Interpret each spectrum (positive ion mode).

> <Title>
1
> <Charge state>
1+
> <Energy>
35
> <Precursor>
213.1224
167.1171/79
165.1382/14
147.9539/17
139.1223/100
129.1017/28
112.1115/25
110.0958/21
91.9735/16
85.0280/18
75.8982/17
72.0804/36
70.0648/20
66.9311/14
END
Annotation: The ion is C10H17N2O3+. Class: Carboxylic acids and derivatives. Retention time: 2.4 min.
Assigned peaks: 70.0648 C4H8N+; 72.0804 C4H10N+; 85.0280 C4H5O2+; 110.0958 C7H12N+; 112.1115 C7H14N+; 129.1017 C6H13N2O+ loss of C4H4O2; 139.1223 C8H15N2+ loss of C2H2O3; 167.1171 C9H15N2O+ loss of CH2O2

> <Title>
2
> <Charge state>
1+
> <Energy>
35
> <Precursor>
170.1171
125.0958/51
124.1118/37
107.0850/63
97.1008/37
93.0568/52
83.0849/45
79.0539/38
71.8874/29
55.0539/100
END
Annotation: The ion is C9H16NO2+. Retention time: 2.4 min.
Assigned peaks: 55.0539 C4H7+; 79.0539 C6H7+ loss of C3H9NO2; 83.0849 C6H11+ loss of C3H5NO2; 93.0568 C6H7N+•; 97.1008 C7H13+ loss of C2H3NO2; 107.0850 C8H11+ loss of CH5NO2; 124.1118 C8H14N+ loss of CH2O2; 125.0958 C8H13O+ loss of CH3NO

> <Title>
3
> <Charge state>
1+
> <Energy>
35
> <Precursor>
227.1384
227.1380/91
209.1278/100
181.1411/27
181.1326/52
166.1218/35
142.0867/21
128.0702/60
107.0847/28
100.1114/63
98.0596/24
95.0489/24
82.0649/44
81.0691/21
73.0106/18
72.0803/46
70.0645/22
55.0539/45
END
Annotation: C11H19N2O3+; most likely C11H18N2O3 as [M+H]+. No structure assigned. Retention time: 2.4 min.
Assigned peaks: 55.0539 C4H7+; 70.0645 C4H8N+; 72.0803 C4H10N+; 81.0691 C6H9+; 82.0649 C5H8N+; 95.0489 C6H7O+; 98.0596 C5H8NO+; 100.1114 C6H14N+; 107.0847 C8H11+; 128.0702 C6H10NO2+ loss of C5H9NO; 166.1218 C10H16NO+ loss of CH3NO2; 181.1326 C10H17N2O+ loss of CH2O2; 209.1278 C11H17N2O2+ loss of H2O; 227.1380 C11H19N2O3+ precursor

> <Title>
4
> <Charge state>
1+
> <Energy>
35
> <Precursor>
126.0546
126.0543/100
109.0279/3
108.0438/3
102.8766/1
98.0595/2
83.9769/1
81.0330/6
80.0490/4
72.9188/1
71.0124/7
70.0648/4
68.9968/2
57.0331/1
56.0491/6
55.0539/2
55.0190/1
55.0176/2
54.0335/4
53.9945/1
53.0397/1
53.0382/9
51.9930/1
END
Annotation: C6H8NO2+; most likely C6H7NO2 as [M+H]+. No structure assigned. Retention time: 2.4 min.
Assigned peaks: 53.0382 C4H5+ loss of C2H3NO2; 54.0335 C3H4N+ loss of C3H4O2; 55.0176 C3H3O+ loss of C3H5NO; 55.0539 C4H7+ loss of C2HNO2; 56.0491 C3H6N+ loss of C3H2O2; 57.0331 C3H5O+ loss of C3H3NO; 68.9968 C3HO2+ loss of C3H7N; 70.0648 C4H8N+ loss of C2O2; 71.0124 C3H3O2+ loss of C3H5N; 80.0490 C5H6N+ loss of CH2O2; 81.0330 C5H5O+ loss of CH3NO; 98.0595 C5H8NO+ loss of CO; 108.0438 C6H6NO+ loss of H2O; 109.0279 C6H5O2+ loss of NH3; 126.0543 C6H8NO2+ precursor
Candidates for C6H7NO2 [M+H]+, with the chance of each: 0.06 2-methyl-4H-1,4-oxazepin-5-one, CC1=CNC(=O)C=CO1; 0.04 Cc1occc(=O)c1N (in silico); 0.03 Cc1c(N)occc1=O (in silico); 0.87 other

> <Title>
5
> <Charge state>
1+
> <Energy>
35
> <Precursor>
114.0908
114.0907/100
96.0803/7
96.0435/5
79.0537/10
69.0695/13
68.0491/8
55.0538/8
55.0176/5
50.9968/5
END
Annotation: The ion is C6H12NO+. Retention time: 2.4 min.
Assigned peaks: 55.0176 C3H3O+ loss of C3H9N; 55.0538 C4H7+ loss of C2H5NO; 68.0491 C4H6N+ loss of C2H6O; 69.0695 C5H9+ loss of CH3NO; 79.0537 C6H7+ loss of H2O + NH3; 96.0803 C6H10N+ loss of H2O; 114.0907 C6H12NO+ precursor

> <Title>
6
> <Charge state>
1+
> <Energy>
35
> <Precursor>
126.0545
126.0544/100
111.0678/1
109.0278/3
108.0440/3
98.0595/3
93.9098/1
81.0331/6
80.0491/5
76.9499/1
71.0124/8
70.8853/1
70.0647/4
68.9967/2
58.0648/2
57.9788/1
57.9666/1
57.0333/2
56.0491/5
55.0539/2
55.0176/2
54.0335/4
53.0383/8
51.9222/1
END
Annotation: C6H8NO2+; most likely C6H7NO2 as [M+H]+. No structure assigned. Retention time: 2.5 min.
Assigned peaks: 53.0383 C4H5+ loss of C2H3NO2; 54.0335 C3H4N+ loss of C3H4O2; 55.0176 C3H3O+ loss of C3H5NO; 55.0539 C4H7+ loss of C2HNO2; 56.0491 C3H6N+ loss of C3H2O2; 57.0333 C3H5O+ loss of C3H3NO; 68.9967 C3HO2+ loss of C3H7N; 70.0647 C4H8N+ loss of C2O2; 71.0124 C3H3O2+ loss of C3H5N; 80.0491 C5H6N+ loss of CH2O2; 81.0331 C5H5O+ loss of CH3NO; 98.0595 C5H8NO+ loss of CO; 108.0440 C6H6NO+ loss of H2O; 109.0278 C6H5O2+ loss of NH3; 126.0544 C6H8NO2+ precursor
Candidates for C6H7NO2 [M+H]+, with the chance of each: 0.06 2-methyl-4H-1,4-oxazepin-5-one, CC1=CNC(=O)C=CO1; 0.04 Cc1occc(=O)c1N (in silico); 0.03 Cc1c(N)occc1=O (in silico); 0.87 other

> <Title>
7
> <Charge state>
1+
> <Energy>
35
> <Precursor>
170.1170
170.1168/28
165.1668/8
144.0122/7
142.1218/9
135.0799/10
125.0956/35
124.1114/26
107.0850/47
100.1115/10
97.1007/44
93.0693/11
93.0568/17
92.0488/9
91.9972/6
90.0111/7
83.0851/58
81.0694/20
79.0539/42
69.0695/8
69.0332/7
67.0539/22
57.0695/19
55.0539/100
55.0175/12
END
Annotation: The ion is C9H16NO2+. Retention time: 2.5 min.
Assigned peaks: 55.0175 C3H3O+; 55.0539 C4H7+; 57.0695 C4H9+; 67.0539 C5H7+; 69.0332 C4H5O+; 69.0695 C5H9+; 79.0539 C6H7+ loss of C3H9NO2; 81.0694 C6H9+ loss of C3H7NO2; 83.0851 C6H11+ loss of C3H5NO2; 92.0488 C6H6N+ loss of C3H10O2; 93.0568 C6H7N+•; 93.0693 C7H9+ loss of C2H7NO2; 97.1007 C7H13+ loss of C2H3NO2; 100.1115 C6H14N+ loss of C3H2O2; 107.0850 C8H11+ loss of CH5NO2; 124.1114 C8H14N+ loss of CH2O2; 125.0956 C8H13O+ loss of CH3NO; 135.0799 C9H11O+ loss of H2O + NH3; 142.1218 C8H16NO+ loss of CO; 170.1168 C9H16NO2+ precursor

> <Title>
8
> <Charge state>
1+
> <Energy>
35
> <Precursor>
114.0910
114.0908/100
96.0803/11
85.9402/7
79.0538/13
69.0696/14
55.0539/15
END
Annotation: The ion is C6H12NO+. Retention time: 2.5 min.
Assigned peaks: 55.0539 C4H7+ loss of C2H5NO; 69.0696 C5H9+ loss of CH3NO; 79.0538 C6H7+ loss of H2O + NH3; 96.0803 C6H10N+ loss of H2O; 114.0908 C6H12NO+ precursor

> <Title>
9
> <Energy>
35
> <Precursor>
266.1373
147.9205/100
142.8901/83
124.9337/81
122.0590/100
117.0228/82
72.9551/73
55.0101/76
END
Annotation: No annotation. Retention time: 2.5 min.

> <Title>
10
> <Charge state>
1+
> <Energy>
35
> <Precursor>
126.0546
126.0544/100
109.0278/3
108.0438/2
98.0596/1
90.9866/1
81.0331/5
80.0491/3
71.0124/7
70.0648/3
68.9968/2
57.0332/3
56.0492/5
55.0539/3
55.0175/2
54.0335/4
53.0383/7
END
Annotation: C6H8NO2+; most likely C6H7NO2 as [M+H]+. No structure assigned. Retention time: 2.5 min.
Assigned peaks: 53.0383 C4H5+ loss of C2H3NO2; 54.0335 C3H4N+ loss of C3H4O2; 55.0175 C3H3O+ loss of C3H5NO; 55.0539 C4H7+ loss of C2HNO2; 56.0492 C3H6N+ loss of C3H2O2; 57.0332 C3H5O+ loss of C3H3NO; 68.9968 C3HO2+ loss of C3H7N; 70.0648 C4H8N+ loss of C2O2; 71.0124 C3H3O2+ loss of C3H5N; 80.0491 C5H6N+ loss of CH2O2; 81.0331 C5H5O+ loss of CH3NO; 98.0596 C5H8NO+ loss of CO; 108.0438 C6H6NO+ loss of H2O; 109.0278 C6H5O2+ loss of NH3; 126.0544 C6H8NO2+ precursor
Candidates for C6H7NO2 [M+H]+, with the chance of each: 0.06 2-methyl-4H-1,4-oxazepin-5-one, CC1=CNC(=O)C=CO1; 0.04 Cc1occc(=O)c1N (in silico); 0.03 Cc1c(N)occc1=O (in silico); 0.87 other

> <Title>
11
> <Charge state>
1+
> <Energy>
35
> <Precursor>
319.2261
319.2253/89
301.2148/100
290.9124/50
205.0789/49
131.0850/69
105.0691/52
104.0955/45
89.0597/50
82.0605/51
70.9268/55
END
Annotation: The ion is C20H31O3+. Retention time: 2.5 min.
Assigned peaks: 105.0691 C8H9+; 131.0850 C10H11+; 301.2148 C20H29O2+ loss of H2O; 319.2253 C20H31O3+ precursor

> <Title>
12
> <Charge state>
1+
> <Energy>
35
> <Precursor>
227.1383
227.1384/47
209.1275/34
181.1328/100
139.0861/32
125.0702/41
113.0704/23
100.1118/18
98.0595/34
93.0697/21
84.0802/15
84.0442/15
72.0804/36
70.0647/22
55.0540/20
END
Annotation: C11H19N2O3+; most likely C11H18N2O3 as [M+H]+. No structure assigned. Retention time: 2.6 min.
Assigned peaks: 55.0540 C4H7+; 70.0647 C4H8N+; 72.0804 C4H10N+; 84.0442 C4H6NO+; 84.0802 C5H10N+; 93.0697 C7H9+; 98.0595 C5H8NO+; 100.1118 C6H14N+; 113.0704 C5H9N2O+; 125.0702 C6H9N2O+; 139.0861 C7H11N2O+ loss of C4H8O2; 181.1328 C10H17N2O+ loss of CH2O2; 209.1275 C11H17N2O2+ loss of H2O; 227.1384 C11H19N2O3+ precursor

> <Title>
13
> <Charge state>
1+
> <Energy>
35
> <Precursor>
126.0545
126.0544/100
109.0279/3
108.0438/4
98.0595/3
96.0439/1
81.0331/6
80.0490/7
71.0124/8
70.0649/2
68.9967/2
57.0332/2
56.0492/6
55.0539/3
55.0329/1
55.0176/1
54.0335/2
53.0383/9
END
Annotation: The ion is C6H8NO2+. Retention time: 2.6 min.
Assigned peaks: 53.0383 C4H5+ loss of C2H3NO2; 54.0335 C3H4N+ loss of C3H4O2; 55.0176 C3H3O+ loss of C3H5NO; 55.0539 C4H7+ loss of C2HNO2; 56.0492 C3H6N+ loss of C3H2O2; 57.0332 C3H5O+ loss of C3H3NO; 68.9967 C3HO2+ loss of C3H7N; 70.0649 C4H8N+ loss of C2O2; 71.0124 C3H3O2+ loss of C3H5N; 80.0490 C5H6N+ loss of CH2O2; 81.0331 C5H5O+ loss of CH3NO; 96.0439 C5H6NO+ loss of CH2O; 98.0595 C5H8NO+ loss of CO; 108.0438 C6H6NO+ loss of H2O; 109.0279 C6H5O2+ loss of NH3; 126.0544 C6H8NO2+ precursor

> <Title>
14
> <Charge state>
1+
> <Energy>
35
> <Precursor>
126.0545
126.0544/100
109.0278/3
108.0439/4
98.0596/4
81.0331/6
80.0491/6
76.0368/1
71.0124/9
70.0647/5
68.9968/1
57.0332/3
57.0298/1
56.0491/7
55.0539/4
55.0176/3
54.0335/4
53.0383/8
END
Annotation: The ion is C6H8NO2+. Retention time: 2.6 min.
Assigned peaks: 53.0383 C4H5+ loss of C2H3NO2; 54.0335 C3H4N+ loss of C3H4O2; 55.0176 C3H3O+ loss of C3H5NO; 55.0539 C4H7+ loss of C2HNO2; 56.0491 C3H6N+ loss of C3H2O2; 57.0332 C3H5O+ loss of C3H3NO; 68.9968 C3HO2+ loss of C3H7N; 70.0647 C4H8N+ loss of C2O2; 71.0124 C3H3O2+ loss of C3H5N; 80.0491 C5H6N+ loss of CH2O2; 81.0331 C5H5O+ loss of CH3NO; 98.0596 C5H8NO+ loss of CO; 108.0439 C6H6NO+ loss of H2O; 109.0278 C6H5O2+ loss of NH3; 126.0544 C6H8NO2+ precursor

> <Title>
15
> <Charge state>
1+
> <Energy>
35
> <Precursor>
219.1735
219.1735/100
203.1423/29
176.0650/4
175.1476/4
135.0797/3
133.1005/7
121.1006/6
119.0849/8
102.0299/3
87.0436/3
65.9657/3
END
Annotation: The ion is C15H23O+. Possibly formed in the source. Retention time: 2.7 min.
Assigned peaks: 119.0849 C9H11+; 121.1006 C9H13+ loss of C6H10O; 133.1005 C10H13+ loss of C5H10O; 135.0797 C9H11O+ loss of C6H12; 175.1476 C13H19+ loss of C2H4O; 203.1423 C14H19O+ loss of CH4; 219.1735 C15H23O+ precursor

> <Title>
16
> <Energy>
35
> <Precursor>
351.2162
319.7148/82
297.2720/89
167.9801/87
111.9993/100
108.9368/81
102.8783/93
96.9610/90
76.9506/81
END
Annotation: No confident match or formula. Retention time: 2.7 min.

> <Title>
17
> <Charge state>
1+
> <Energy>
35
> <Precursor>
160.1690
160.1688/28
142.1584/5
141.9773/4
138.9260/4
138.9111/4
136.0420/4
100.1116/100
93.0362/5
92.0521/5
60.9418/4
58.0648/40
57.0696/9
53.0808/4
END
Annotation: C9H22NO+; most likely C9H21NO as [M+H]+. No structure assigned. Retention time: 2.7 min.
Assigned peaks: 57.0696 C4H9+; 58.0648 C3H8N+; 100.1116 C6H14N+ loss of C3H8O; 142.1584 C9H20N+ loss of H2O; 160.1688 C9H22NO+ precursor
Candidates for C9H21NO [M+H]+, with the chance of each: 0.15 4-[butyl(methyl)amino]butan-2-ol, CCCCN(C)CCC(C)O (in silico); 0.85 other

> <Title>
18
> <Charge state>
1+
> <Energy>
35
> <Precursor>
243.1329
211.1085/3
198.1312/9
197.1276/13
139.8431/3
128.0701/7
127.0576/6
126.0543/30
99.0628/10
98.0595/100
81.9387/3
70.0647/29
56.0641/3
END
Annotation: C11H19N2O4+; most likely C11H18N2O4 as [M+H]+. No structure assigned. Class: Carboxylic acids and derivatives. Retention time: 2.7 min.
Assigned peaks: 70.0647 C4H8N+; 98.0595 C5H8NO+; 126.0543 C6H8NO2+; 128.0701 C6H10NO2+; 197.1276 C10H17N2O2+ loss of CH2O2
Candidates for C11H18N2O4 [M+H]+, with the chance of each: 0.08 CC(C)C(NC(=O)CN1CCCC1=O)C(=O)O; 0.05 CC(C)C(NC(=O)C1CCCN1C=O)C(=O)O (in silico); 0.87 other

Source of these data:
Species: Homo sapiens
Mass spectrometer: Obitrap ID-X Tribrid
Run details: method: HILIC, positive ESI, metabolomics; clinical group: deceased body donor; time: 2-10 days (fresh, pre-placement); decomposition stage: Fresh; material: tibial bone
Study: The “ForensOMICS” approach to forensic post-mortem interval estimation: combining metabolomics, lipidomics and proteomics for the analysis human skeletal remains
